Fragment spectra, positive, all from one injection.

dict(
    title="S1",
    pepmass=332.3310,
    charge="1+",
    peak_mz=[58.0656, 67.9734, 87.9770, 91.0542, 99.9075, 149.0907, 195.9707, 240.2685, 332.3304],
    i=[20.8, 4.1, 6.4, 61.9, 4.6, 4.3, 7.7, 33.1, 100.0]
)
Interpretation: Benzyl-dimethyl-tetradecylammonium, CCCCCCCCCCCCCC[N+](C)(C)Cc1ccccc1 or a close isomer (C23H42N, [M]+). Class: Benzene and substituted derivatives. Estimated probability 0.96. tR 430 s.
Structure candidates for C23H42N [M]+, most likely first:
- Benzyl-dimethyl-tetradecylammonium, CCCCCCCCCCCCCC[N+](C)(C)Cc1ccccc1, p=96%
- not listed, p=4%
Peak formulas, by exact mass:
- 332.3304 C23H42N+ (precursor)
- 240.2685 C16H34N+ (C7H8 lost)
- 91.0542 C7H7+
- 58.0656 C3H8N+

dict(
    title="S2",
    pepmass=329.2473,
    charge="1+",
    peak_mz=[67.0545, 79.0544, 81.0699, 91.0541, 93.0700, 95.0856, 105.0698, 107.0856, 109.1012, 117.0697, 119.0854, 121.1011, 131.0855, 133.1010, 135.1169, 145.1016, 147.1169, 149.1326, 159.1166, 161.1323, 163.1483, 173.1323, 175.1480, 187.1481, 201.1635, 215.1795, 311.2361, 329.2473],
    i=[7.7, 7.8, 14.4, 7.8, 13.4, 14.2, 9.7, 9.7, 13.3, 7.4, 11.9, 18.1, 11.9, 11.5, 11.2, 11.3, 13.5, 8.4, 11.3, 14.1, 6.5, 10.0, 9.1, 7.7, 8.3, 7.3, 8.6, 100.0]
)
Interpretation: Ion formula C22H33O2+; adduct and structure open. Class: Fatty Acyls. Estimated probability 1.00. tR 462 s.
Peak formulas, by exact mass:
- 329.2473 C22H33O2+ (precursor)
- 311.2361 C22H31O+ (H2O lost)
- 215.1795 C16H23+
- 201.1635 C15H21+
- 187.1481 C14H19+
- 175.1480 C13H19+
- 173.1323 C13H17+
- 163.1483 C12H19+
- 161.1323 C12H17+
- 159.1166 C12H15+
- 149.1326 C11H17+
- 147.1169 C11H15+
- 145.1016 C11H13+
- 135.1169 C10H15+
- 133.1010 C10H13+
- 131.0855 C10H11+
- 121.1011 C9H13+
- 119.0854 C9H11+
- 117.0697 C9H9+
- 109.1012 C8H13+
- 107.0856 C8H11+
- 105.0698 C8H9+
- 95.0856 C7H11+
- 93.0700 C7H9+
- 91.0541 C7H7+
- 81.0699 C6H9+
- 79.0544 C6H7+
- 67.0545 C5H7+

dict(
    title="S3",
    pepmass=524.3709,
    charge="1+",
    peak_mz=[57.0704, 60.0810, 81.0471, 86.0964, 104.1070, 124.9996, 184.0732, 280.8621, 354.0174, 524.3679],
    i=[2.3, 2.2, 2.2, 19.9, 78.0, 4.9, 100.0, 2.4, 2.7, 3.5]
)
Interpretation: lysophosphatidylcholine; LPC 18:0; C26H54NO7P; [M+H]+. The spectrum gives chain length, not branching or attachment site. tR 412 s.
Peak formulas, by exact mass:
- 524.3679 C26H55NO7P+ (precursor)
- 184.0732 C5H15NO4P+
- 124.9996 C2H6O4P+
- 104.1070 C5H14NO+
- 86.0964 C5H12N+

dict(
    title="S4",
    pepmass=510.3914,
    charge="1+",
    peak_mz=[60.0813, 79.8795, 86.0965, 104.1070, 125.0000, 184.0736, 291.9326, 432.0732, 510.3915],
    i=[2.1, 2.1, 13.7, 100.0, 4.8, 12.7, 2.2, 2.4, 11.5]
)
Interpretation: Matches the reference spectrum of LPC O-18:0: C26H56NO6P, ion [M+H]+. Class: ether lysophosphatidylcholine. tR 425 s.
Peak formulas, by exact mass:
- 510.3915 C26H57NO6P+ (precursor)
- 184.0736 C5H15NO4P+
- 125.0000 C2H6O4P+
- 104.1070 C5H14NO+
- 86.0965 C5H12N+
- 60.0813 C3H10N+

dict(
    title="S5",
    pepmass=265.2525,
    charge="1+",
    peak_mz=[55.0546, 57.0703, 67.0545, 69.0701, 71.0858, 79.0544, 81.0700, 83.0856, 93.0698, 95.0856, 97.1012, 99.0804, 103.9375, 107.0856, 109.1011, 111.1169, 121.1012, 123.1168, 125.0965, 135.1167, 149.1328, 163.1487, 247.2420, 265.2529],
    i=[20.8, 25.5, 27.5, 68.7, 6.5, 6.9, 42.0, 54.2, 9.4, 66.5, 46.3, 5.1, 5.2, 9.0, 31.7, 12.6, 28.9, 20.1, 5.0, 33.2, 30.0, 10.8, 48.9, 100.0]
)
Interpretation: Lipid FA 18:1 (C18H34O2, [M+H-H2O]+), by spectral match. Class: fatty acid. tR 416 s.
Peak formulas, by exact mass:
- 265.2529 C18H33O+ (precursor)
- 247.2420 C18H31+ (H2O lost)
- 163.1487 C12H19+
- 149.1328 C11H17+
- 135.1167 C10H15+
- 125.0965 C8H13O+
- 123.1168 C9H15+
- 121.1012 C9H13+
- 111.1169 C8H15+
- 109.1011 C8H13+
- 107.0856 C8H11+
- 99.0804 C6H11O+
- 97.1012 C7H13+
- 95.0856 C7H11+
- 93.0698 C7H9+
- 83.0856 C6H11+
- 81.0700 C6H9+
- 79.0544 C6H7+
- 71.0858 C5H11+
- 69.0701 C5H9+
- 67.0545 C5H7+
- 57.0703 C4H9+
- 55.0546 C4H7+

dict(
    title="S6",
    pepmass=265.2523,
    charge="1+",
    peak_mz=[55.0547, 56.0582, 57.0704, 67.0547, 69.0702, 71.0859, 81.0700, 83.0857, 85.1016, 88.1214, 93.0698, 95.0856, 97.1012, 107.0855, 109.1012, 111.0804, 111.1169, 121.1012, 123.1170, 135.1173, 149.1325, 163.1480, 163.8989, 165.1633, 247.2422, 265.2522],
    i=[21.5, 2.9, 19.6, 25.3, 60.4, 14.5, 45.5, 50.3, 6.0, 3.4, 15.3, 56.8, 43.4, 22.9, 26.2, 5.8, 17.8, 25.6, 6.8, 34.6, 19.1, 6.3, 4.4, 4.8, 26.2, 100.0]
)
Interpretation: FA 18:1, C18H34O2, [M+H-H2O]+ (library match). Compound class: fatty acid. tR 498 s.
Peak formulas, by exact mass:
- 265.2522 C18H33O+ (precursor)
- 247.2422 C18H31+ (H2O lost)
- 165.1633 C12H21+
- 163.1480 C12H19+
- 149.1325 C11H17+
- 135.1173 C10H15+
- 123.1170 C9H15+
- 121.1012 C9H13+
- 111.1169 C8H15+
- 111.0804 C7H11O+
- 109.1012 C8H13+
- 107.0855 C8H11+
- 97.1012 C7H13+
- 95.0856 C7H11+
- 93.0698 C7H9+
- 85.1016 C6H13+
- 83.0857 C6H11+
- 81.0700 C6H9+
- 71.0859 C5H11+
- 69.0702 C5H9+
- 67.0547 C5H7+
- 57.0704 C4H9+
- 55.0547 C4H7+

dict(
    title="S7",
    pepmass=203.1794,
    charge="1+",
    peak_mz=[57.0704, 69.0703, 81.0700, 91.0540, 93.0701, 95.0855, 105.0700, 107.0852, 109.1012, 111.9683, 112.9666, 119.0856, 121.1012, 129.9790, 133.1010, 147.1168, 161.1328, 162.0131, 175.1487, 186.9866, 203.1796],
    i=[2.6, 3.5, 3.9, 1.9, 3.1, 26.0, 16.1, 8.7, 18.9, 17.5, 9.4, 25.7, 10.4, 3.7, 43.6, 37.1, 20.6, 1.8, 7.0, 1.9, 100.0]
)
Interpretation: Ion formula C15H23+; adduct and structure open. Estimated probability 1.00. tR 459 s.
Peak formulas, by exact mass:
- 203.1796 C15H23+ (precursor)
- 175.1487 C13H19+ (C2H4 lost)
- 161.1328 C12H17+ (C3H6 lost)
- 147.1168 C11H15+ (C4H8 lost)
- 133.1010 C10H13+ (C5H10 lost)
- 121.1012 C9H13+ (C6H10 lost)
- 119.0856 C9H11+ (C6H12 lost)
- 109.1012 C8H13+ (C7H10 lost)
- 107.0852 C8H11+ (C7H12 lost)
- 105.0700 C8H9+ (C7H14 lost)
- 95.0855 C7H11+
- 93.0701 C7H9+
- 91.0540 C7H7+
- 81.0700 C6H9+
- 69.0703 C5H9+
- 57.0704 C4H9+

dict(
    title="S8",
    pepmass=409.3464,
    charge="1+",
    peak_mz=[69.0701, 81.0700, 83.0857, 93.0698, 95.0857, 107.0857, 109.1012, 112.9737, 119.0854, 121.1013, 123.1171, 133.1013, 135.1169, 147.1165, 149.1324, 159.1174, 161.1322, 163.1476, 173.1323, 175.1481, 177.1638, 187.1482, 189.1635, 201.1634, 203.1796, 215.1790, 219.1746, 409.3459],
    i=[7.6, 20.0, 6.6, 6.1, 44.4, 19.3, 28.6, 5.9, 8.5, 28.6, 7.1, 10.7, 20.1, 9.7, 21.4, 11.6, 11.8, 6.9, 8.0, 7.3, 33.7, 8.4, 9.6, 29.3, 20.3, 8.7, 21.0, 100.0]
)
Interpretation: Ion formula C29H45O+; adduct and structure open. Estimated probability 1.00. tR 419 s.
Peak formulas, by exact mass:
- 409.3459 C29H45O+ (precursor)
- 219.1746 C15H23O+
- 215.1790 C16H23+
- 203.1796 C15H23+
- 201.1634 C15H21+
- 189.1635 C14H21+
- 187.1482 C14H19+
- 177.1638 C13H21+
- 175.1481 C13H19+
- 173.1323 C13H17+
- 163.1476 C12H19+
- 161.1322 C12H17+
- 159.1174 C12H15+
- 149.1324 C11H17+
- 147.1165 C11H15+
- 135.1169 C10H15+
- 133.1013 C10H13+
- 123.1171 C9H15+
- 121.1013 C9H13+
- 119.0854 C9H11+
- 109.1012 C8H13+
- 107.0857 C8H11+
- 95.0857 C7H11+
- 93.0698 C7H9+
- 83.0857 C6H11+
- 81.0700 C6H9+
- 69.0701 C5H9+

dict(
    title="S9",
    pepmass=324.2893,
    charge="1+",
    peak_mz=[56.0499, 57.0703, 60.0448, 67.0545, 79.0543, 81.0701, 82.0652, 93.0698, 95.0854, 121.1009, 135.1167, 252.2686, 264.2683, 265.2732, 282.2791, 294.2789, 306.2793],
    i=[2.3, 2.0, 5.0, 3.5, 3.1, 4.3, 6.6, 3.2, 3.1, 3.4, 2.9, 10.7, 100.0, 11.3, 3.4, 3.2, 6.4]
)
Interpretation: C20H39NO3, seen as [M+H-H2O]+: Cer 18:1;O2/2:0. Class: ceramide. tR 409 s.
Peak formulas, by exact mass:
- 306.2793 C20H36NO+ (H2O lost)
- 294.2789 C19H36NO+ (CH2O lost)
- 282.2791 C18H36NO+ (C2H2O lost)
- 264.2683 C18H34N+ (C2H4O2 lost)
- 252.2686 C17H34N+ (C3H4O2 lost)
- 135.1167 C10H15+
- 121.1009 C9H13+
- 95.0854 C7H11+
- 93.0698 C7H9+
- 81.0701 C6H9+
- 79.0543 C6H7+
- 67.0545 C5H7+
- 60.0448 C2H6NO+
- 57.0703 C4H9+
- 56.0499 C3H6N+

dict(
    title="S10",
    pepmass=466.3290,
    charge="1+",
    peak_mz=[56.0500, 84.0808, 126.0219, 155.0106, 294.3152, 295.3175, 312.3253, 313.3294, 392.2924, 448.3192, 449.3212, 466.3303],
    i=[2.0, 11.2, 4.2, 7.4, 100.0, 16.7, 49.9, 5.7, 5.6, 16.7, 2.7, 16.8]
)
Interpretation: Ion C23H49NO6P+, likely [M+H]+ of C23H48NO6P; structure open. Class: Glycerophospholipids. Estimated probability 0.98. tR 420 s.
Structure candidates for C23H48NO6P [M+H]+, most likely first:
- CCCCCCCCC=CCCCCCCCCNCCOP(=O)(O)OCC(O)CO (in silico), p=15%
- not listed, p=85%
Peak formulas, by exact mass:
- 466.3303 C23H49NO6P+ (precursor)
- 448.3192 C23H47NO5P+ (H2O lost)
- 392.2924 C20H43NO4P+ (C3H6O2 lost)
- 312.3253 C20H42NO+
- 294.3152 C20H40N+
- 155.0106 C3H8O5P+
- 84.0808 C5H10N+

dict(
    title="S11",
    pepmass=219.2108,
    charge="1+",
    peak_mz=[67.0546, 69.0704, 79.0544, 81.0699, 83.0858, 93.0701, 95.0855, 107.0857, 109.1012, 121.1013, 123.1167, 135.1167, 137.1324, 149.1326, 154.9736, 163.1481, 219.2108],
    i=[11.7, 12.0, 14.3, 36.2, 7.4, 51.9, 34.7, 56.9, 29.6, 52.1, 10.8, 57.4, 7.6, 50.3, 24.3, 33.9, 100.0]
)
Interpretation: Ion formula C16H27+; adduct and structure open. Estimated probability 1.00. tR 461 s.
Peak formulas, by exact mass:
- 219.2108 C16H27+ (precursor)
- 163.1481 C12H19+ (C4H8 lost)
- 149.1326 C11H17+ (C5H10 lost)
- 137.1324 C10H17+ (C6H10 lost)
- 135.1167 C10H15+ (C6H12 lost)
- 123.1167 C9H15+ (C7H12 lost)
- 121.1013 C9H13+ (C7H14 lost)
- 109.1012 C8H13+
- 107.0857 C8H11+
- 95.0855 C7H11+
- 93.0701 C7H9+
- 83.0858 C6H11+
- 81.0699 C6H9+
- 79.0544 C6H7+
- 69.0704 C5H9+
- 67.0546 C5H7+

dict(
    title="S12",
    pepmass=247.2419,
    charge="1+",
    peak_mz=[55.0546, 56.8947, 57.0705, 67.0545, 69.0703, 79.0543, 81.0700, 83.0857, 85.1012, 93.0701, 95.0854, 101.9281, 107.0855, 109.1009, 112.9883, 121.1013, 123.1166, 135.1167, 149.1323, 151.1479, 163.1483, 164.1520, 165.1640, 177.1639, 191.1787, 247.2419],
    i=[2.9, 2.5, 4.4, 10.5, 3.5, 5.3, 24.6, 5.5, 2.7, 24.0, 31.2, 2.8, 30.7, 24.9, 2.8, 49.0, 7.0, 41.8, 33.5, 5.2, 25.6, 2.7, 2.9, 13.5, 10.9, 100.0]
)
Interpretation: Ion formula C18H31+; adduct and structure open. Estimated probability 1.00. tR 417 s.
Peak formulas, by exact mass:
- 247.2419 C18H31+ (precursor)
- 191.1787 C14H23+ (C4H8 lost)
- 177.1639 C13H21+ (C5H10 lost)
- 165.1640 C12H21+ (C6H10 lost)
- 163.1483 C12H19+ (C6H12 lost)
- 151.1479 C11H19+ (C7H12 lost)
- 149.1323 C11H17+ (C7H14 lost)
- 135.1167 C10H15+
- 123.1166 C9H15+
- 121.1013 C9H13+
- 109.1009 C8H13+
- 107.0855 C8H11+
- 95.0854 C7H11+
- 93.0701 C7H9+
- 85.1012 C6H13+
- 83.0857 C6H11+
- 81.0700 C6H9+
- 79.0543 C6H7+
- 69.0703 C5H9+
- 67.0545 C5H7+
- 57.0705 C4H9+
- 55.0546 C4H7+

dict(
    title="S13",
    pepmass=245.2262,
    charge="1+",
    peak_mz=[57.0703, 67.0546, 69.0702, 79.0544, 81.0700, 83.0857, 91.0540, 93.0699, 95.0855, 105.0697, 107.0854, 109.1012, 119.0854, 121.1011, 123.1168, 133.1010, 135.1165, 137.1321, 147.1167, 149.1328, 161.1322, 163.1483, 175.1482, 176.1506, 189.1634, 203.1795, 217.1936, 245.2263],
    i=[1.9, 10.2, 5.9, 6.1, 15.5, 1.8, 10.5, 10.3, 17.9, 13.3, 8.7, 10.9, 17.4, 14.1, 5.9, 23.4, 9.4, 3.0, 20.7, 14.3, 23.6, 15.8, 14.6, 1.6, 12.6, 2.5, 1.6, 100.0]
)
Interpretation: Ion formula C18H29+; adduct and structure open. Estimated probability 1.00. tR 471 s.
Peak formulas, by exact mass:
- 245.2263 C18H29+ (precursor)
- 203.1795 C15H23+ (C3H6 lost)
- 189.1634 C14H21+ (C4H8 lost)
- 175.1482 C13H19+ (C5H10 lost)
- 163.1483 C12H19+ (C6H10 lost)
- 161.1322 C12H17+ (C6H12 lost)
- 149.1328 C11H17+ (C7H12 lost)
- 147.1167 C11H15+ (C7H14 lost)
- 137.1321 C10H17+
- 135.1165 C10H15+
- 133.1010 C10H13+
- 123.1168 C9H15+
- 121.1011 C9H13+
- 119.0854 C9H11+
- 109.1012 C8H13+
- 107.0854 C8H11+
- 105.0697 C8H9+
- 95.0855 C7H11+
- 93.0699 C7H9+
- 91.0540 C7H7+
- 83.0857 C6H11+
- 81.0700 C6H9+
- 79.0544 C6H7+
- 69.0702 C5H9+
- 67.0546 C5H7+
- 57.0703 C4H9+

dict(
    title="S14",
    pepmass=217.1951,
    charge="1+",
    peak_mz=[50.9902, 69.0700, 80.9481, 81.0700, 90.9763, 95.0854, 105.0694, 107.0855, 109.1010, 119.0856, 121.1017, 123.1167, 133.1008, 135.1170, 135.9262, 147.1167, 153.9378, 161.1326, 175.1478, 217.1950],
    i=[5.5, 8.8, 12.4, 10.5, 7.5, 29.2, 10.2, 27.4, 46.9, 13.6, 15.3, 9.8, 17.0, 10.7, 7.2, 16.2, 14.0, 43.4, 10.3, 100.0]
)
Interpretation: Ion formula C16H25+; adduct and structure open. Estimated probability 1.00. tR 423 s.
Peak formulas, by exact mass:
- 217.1950 C16H25+ (precursor)
- 175.1478 C13H19+ (C3H6 lost)
- 161.1326 C12H17+ (C4H8 lost)
- 147.1167 C11H15+ (C5H10 lost)
- 135.1170 C10H15+ (C6H10 lost)
- 133.1008 C10H13+ (C6H12 lost)
- 123.1167 C9H15+ (C7H10 lost)
- 121.1017 C9H13+ (C7H12 lost)
- 119.0856 C9H11+ (C7H14 lost)
- 109.1010 C8H13+
- 107.0855 C8H11+
- 105.0694 C8H9+
- 95.0854 C7H11+
- 81.0700 C6H9+
- 69.0700 C5H9+

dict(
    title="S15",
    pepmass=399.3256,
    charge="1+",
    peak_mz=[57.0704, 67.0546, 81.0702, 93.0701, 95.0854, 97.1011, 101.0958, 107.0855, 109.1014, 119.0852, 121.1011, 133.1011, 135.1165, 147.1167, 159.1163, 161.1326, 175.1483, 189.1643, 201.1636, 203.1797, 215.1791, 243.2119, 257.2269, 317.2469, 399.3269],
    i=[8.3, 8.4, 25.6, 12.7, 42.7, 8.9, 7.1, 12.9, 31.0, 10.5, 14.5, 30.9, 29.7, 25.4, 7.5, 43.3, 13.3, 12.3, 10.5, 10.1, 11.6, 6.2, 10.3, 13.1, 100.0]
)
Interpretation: Ion C27H43O2+, likely [M+H-2H2O]+ of C27H46O4; structure open. Class: Steroids and steroid derivatives. Estimated probability 0.71. tR 401 s.
Structure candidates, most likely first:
- 3beta,7beta-Dihydroxy-5beta-cholestan-26-oic acid, CC(CCCC(C)C1CCC2C3C(O)CC4CC(O)CCC4(C)C3CCC12C)C(=O)O as [M+H-2H2O]+, p=20%
- 3-hydroxy-5-cholestenoic acid, CC(CCCC(C)C1CCC2C3CC=C4CC(O)CCC4(C)C3CCC12C)C(=O)O as [M+H-H2O]+, p=20%
- not listed, p=60%
Peak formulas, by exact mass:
- 399.3269 C27H43O2+ (precursor)
- 317.2469 C21H33O2+ (C6H10 lost)
- 257.2269 C19H29+
- 215.1791 C16H23+
- 203.1797 C15H23+
- 201.1636 C15H21+
- 189.1643 C14H21+
- 175.1483 C13H19+
- 161.1326 C12H17+
- 159.1163 C12H15+
- 147.1167 C11H15+
- 135.1165 C10H15+
- 133.1011 C10H13+
- 121.1011 C9H13+
- 119.0852 C9H11+
- 109.1014 C8H13+
- 107.0855 C8H11+
- 101.0958 C6H13O+
- 97.1011 C7H13+
- 95.0854 C7H11+
- 93.0701 C7H9+
- 81.0702 C6H9+
- 67.0546 C5H7+
- 57.0704 C4H9+

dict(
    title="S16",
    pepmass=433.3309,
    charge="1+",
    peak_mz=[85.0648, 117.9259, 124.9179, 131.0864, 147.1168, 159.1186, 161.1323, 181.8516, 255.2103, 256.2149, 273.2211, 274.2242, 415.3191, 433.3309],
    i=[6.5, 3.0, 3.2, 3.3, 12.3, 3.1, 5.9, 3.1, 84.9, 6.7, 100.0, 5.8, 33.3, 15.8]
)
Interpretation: Ion formula C27H45O4+; adduct and structure open. Estimated probability 1.00. tR 410 s.
Peak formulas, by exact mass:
- 433.3309 C27H45O4+ (precursor)
- 415.3191 C27H43O3+ (H2O lost)
- 273.2211 C19H29O+
- 255.2103 C19H27+
- 161.1323 C12H17+
- 147.1168 C11H15+
- 85.0648 C5H9O+

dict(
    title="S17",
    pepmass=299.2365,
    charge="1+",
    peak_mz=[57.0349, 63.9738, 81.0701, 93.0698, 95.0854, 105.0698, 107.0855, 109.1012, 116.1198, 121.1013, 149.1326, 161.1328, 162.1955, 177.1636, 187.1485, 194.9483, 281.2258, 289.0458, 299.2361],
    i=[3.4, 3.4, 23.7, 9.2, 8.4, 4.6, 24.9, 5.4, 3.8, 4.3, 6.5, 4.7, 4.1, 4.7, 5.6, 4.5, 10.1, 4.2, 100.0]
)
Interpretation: Ion formula C21H31O+; adduct and structure open. Class: Steroids and steroid derivatives. Estimated probability 1.00. tR 450 s.
Peak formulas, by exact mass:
- 299.2361 C21H31O+ (precursor)
- 281.2258 C21H29+ (H2O lost)
- 187.1485 C14H19+
- 177.1636 C13H21+
- 161.1328 C12H17+
- 149.1326 C11H17+
- 121.1013 C9H13+
- 109.1012 C8H13+
- 107.0855 C8H11+
- 105.0698 C8H9+
- 95.0854 C7H11+
- 93.0698 C7H9+
- 81.0701 C6H9+

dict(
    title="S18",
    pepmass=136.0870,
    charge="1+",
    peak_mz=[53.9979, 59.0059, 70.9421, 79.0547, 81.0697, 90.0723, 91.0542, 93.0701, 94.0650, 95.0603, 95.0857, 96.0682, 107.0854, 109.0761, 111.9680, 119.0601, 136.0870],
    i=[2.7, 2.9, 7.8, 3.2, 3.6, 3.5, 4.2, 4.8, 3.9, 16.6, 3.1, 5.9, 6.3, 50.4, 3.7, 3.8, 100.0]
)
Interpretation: Ion formula C7H10N3+; adduct and structure open. Estimated probability 1.00. tR 486 s.
Peak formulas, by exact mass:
- 136.0870 C7H10N3+ (precursor)
- 119.0601 C7H7N2+ (NH3 lost)
- 109.0761 C6H9N2+ (HCN lost)
- 95.0603 C5H7N2+ (C2H3N lost)
- 94.0650 C6H8N+ (CH2N2 lost)
- 81.0697 C6H9+ (CHN3 lost)
- 79.0547 C6H7+ (CH3N3 lost)

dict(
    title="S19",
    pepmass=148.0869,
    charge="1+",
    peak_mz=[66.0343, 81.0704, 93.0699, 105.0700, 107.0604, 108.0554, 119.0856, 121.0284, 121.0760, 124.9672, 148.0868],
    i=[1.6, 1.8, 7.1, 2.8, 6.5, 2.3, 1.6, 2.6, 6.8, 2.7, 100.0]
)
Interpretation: Ion formula probably C8H10N3+. Estimated probability 0.83. tR 500 s.
Peak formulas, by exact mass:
- 148.0868 C8H10N3+ (precursor)
- 121.0760 C7H9N2+ (HCN lost)
- 108.0554 C5H6N3+ (C3H4 lost)
- 107.0604 C6H7N2+ (C2H3N lost)
- 93.0699 C7H9+ (CHN3 lost)
- 81.0704 C6H9+ (C2HN3 lost)
- 66.0343 C4H4N+ (C4H6N2 lost)

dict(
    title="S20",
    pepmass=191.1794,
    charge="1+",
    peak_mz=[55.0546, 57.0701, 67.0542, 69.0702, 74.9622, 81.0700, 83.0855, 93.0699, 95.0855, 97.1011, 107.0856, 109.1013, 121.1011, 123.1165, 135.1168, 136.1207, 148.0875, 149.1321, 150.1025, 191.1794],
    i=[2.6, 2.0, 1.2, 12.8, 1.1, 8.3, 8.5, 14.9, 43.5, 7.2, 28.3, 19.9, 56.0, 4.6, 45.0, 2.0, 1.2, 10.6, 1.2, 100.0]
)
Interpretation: Ion formula C14H23+; adduct and structure open. Estimated probability 1.00. tR 459 s.
Peak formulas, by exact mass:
- 191.1794 C14H23+ (precursor)
- 149.1321 C11H17+ (C3H6 lost)
- 135.1168 C10H15+ (C4H8 lost)
- 123.1165 C9H15+ (C5H8 lost)
- 121.1011 C9H13+ (C5H10 lost)
- 109.1013 C8H13+ (C6H10 lost)
- 107.0856 C8H11+ (C6H12 lost)
- 97.1011 C7H13+ (C7H10 lost)
- 95.0855 C7H11+ (C7H12 lost)
- 93.0699 C7H9+ (C7H14 lost)
- 83.0855 C6H11+
- 81.0700 C6H9+
- 69.0702 C5H9+
- 55.0546 C4H7+

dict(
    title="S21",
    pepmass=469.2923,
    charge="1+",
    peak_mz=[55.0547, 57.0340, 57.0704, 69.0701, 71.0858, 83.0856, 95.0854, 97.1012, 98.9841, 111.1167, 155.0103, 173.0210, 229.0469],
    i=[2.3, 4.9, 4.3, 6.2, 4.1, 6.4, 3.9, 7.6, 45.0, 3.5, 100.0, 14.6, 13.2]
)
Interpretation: Lipid LPG O-16:1 (C22H45O8P, [M+H]+); chains and positions are not fixed. Estimated probability 0.93. tR 398 s.
Peak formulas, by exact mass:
- 229.0469 C6H14O7P+
- 173.0210 C3H10O6P+
- 155.0103 C3H8O5P+
- 98.9841 H4O4P+
- 97.1012 C7H13+
- 83.0856 C6H11+
- 71.0858 C5H11+
- 69.0701 C5H9+
- 57.0704 C4H9+
- 57.0340 C3H5O+

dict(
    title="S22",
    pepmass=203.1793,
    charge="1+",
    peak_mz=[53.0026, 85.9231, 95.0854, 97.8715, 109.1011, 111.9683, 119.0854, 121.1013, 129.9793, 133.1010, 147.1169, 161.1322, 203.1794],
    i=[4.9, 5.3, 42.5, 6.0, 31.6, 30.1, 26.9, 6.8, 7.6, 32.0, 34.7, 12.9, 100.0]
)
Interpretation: Ion formula C15H23+; adduct and structure open. Estimated probability 1.00. tR 423 s.
Peak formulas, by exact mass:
- 203.1794 C15H23+ (precursor)
- 161.1322 C12H17+ (C3H6 lost)
- 147.1169 C11H15+ (C4H8 lost)
- 133.1010 C10H13+ (C5H10 lost)
- 121.1013 C9H13+ (C6H10 lost)
- 119.0854 C9H11+ (C6H12 lost)
- 109.1011 C8H13+ (C7H10 lost)
- 95.0854 C7H11+

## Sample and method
Organism: Rattus
Instrument: Q Exactive
Study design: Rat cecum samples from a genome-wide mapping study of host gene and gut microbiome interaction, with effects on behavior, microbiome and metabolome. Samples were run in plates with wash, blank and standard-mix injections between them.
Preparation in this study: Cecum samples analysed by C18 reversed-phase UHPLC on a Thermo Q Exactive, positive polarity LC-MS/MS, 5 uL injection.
Material: cecum
Method: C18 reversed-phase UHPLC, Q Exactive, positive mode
Dataset: SEED - Rat Cecum
Repository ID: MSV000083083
